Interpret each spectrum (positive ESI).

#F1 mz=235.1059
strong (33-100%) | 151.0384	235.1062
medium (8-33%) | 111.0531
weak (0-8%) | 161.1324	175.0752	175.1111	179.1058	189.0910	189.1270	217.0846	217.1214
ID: Unknown. tR 15.0 min.

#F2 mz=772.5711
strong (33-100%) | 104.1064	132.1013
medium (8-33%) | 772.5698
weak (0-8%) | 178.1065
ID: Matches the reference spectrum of DGCC 36:6: C46H77NO8, ion [M+H]+. Belongs to DGCC betaine lipid. tR 11.4 min.
Fragment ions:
772.5698: precursor
178.1065: C7H16NO4+
132.1013: C6H14NO2+
104.1064: C5H14NO+

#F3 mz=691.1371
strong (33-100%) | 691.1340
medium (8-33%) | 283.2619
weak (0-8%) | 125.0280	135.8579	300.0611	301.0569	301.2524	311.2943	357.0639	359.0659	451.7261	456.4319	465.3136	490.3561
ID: No annotation. tR 12.1 min.

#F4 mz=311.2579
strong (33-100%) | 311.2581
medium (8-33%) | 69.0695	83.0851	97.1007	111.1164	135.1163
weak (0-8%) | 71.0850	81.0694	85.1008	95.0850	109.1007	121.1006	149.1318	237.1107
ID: Ion formula C19H35O3+; adduct and structure open. Likely class: Glycerolipids. tR 9.7 min.
Fragment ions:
311.2581: precursor
149.1318: C11H17+ (loss of C8H18O3)
135.1163: C10H15+ (loss of C9H20O3)
121.1006: C9H13+ (loss of C10H22O3)
111.1164: C8H15+
109.1007: C8H13+
97.1007: C7H13+
95.0850: C7H11+
85.1008: C6H13+
83.0851: C6H11+
81.0694: C6H9+
71.0850: C5H11+
69.0695: C5H9+

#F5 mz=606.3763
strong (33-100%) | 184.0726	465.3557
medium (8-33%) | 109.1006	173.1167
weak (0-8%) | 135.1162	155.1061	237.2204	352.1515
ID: Ion formula C30H57NO9P+; adduct and structure open. Likely class: Glycerophospholipids. tR 9.7 min.
Fragment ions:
465.3557: C28H49O5+ (loss of C2H8NO4P)
352.1515: C14H27NO7P+
237.2204: C16H29O+
184.0726: C5H15NO4P+
173.1167: C9H17O3+
155.1061: C9H15O2+
135.1162: C10H15+
109.1006: C8H13+

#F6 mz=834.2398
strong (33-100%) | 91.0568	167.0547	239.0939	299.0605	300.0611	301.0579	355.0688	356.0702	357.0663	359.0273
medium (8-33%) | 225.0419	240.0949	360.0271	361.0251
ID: No annotation. tR 13.5 min.

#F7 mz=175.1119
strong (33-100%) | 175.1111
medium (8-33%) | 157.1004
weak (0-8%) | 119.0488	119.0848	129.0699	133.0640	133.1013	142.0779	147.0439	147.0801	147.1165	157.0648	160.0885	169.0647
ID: Ion formula C12H15O+; adduct and structure open. tR 15.1 min.
Fragment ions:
175.1111: precursor
160.0885: C11H12O+•
157.1004: C12H13+ (loss of H2O)
147.1165: C11H15+ (loss of CO)
147.0801: C10H11O+ (loss of C2H4)
142.0779: C11H10+•
133.1013: C10H13+ (loss of C2H2O)
133.0640: C9H9O+ (loss of C3H6)
129.0699: C10H9+ (loss of C2H6O)
119.0848: C9H11+ (loss of C3H4O)
119.0488: C8H7O+ (loss of C4H8)

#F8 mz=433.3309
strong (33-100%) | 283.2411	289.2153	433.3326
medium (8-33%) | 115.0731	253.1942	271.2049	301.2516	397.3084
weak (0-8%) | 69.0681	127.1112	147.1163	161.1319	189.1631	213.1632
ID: Ion formula C27H45O4+; adduct and structure open. tR 9.7 min.
Fragment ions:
433.3326: precursor
397.3084: C27H41O2+ (loss of 2 H2O)
301.2516: C21H33O+ (loss of C6H12O3)
289.2153: C19H29O2+ (loss of C8H16O2)
283.2411: C21H31+ (loss of C6H14O4)
271.2049: C19H27O+ (loss of C8H18O3)
213.1632: C16H21+
189.1631: C14H21+
161.1319: C12H17+
147.1163: C11H15+
127.1112: C8H15O+

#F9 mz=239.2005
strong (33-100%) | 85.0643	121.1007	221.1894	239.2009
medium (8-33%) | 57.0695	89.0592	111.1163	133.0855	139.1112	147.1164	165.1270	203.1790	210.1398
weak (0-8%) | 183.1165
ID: Ion formula C15H27O2+; adduct and structure open. tR 9.5 min.
Fragment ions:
239.2009: precursor
221.1894: C15H25O+ (loss of H2O)
203.1790: C15H23+ (loss of 2 H2O)
165.1270: C11H17O+ (loss of C4H10O)
139.1112: C9H15O+ (loss of C6H12O)
121.1007: C9H13+ (loss of C6H14O2)
111.1163: C8H15+ (loss of C7H12O2)
85.0643: C5H9O+ (loss of C10H18O)
57.0695: C4H9+ (loss of C11H18O2)

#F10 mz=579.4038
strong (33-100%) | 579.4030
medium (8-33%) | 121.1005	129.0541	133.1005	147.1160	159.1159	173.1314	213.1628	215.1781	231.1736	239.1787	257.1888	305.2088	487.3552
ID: Level 4: C37H55O5+. tR 10.8 min.
Fragment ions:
579.4030: precursor
487.3552: C34H47O2+ (loss of C3H8O3)
305.2088: C19H29O3+
257.1888: C18H25O+
239.1787: C18H23+
231.1736: C16H23O+
215.1781: C16H23+
213.1628: C16H21+
173.1314: C13H17+
159.1159: C12H15+
147.1160: C11H15+
133.1005: C10H13+
129.0541: C6H9O3+
121.1005: C9H13+

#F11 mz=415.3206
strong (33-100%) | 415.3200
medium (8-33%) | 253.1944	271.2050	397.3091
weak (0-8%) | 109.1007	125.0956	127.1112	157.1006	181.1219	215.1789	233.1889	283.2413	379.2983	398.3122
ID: Ion formula C27H43O3+; adduct and structure open. tR 9.6 min.
Fragment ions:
415.3200: precursor
397.3091: C27H41O2+ (loss of H2O)
379.2983: C27H39O+ (loss of 2 H2O)
283.2413: C21H31+ (loss of C6H12O3)
271.2050: C19H27O+ (loss of C8H16O2)
253.1944: C19H25+ (loss of C8H18O3)
233.1889: C16H25O+ (loss of C11H18O2)
215.1789: C16H23+
181.1219: C11H17O2+
157.1006: C12H13+
127.1112: C8H15O+
125.0956: C8H13O+
109.1007: C8H13+

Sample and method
Source given for the study: environmental samples
MS platform: LTQ Orbitrap Elite
Latitude and longitude as deposited: 32.54 N, 117.13 W
Method: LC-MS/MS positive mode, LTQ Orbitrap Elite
Extract: PPL solid-phase extraction
Site: Border Field
Setting: surf zone
Material: seawater or river water
Dataset: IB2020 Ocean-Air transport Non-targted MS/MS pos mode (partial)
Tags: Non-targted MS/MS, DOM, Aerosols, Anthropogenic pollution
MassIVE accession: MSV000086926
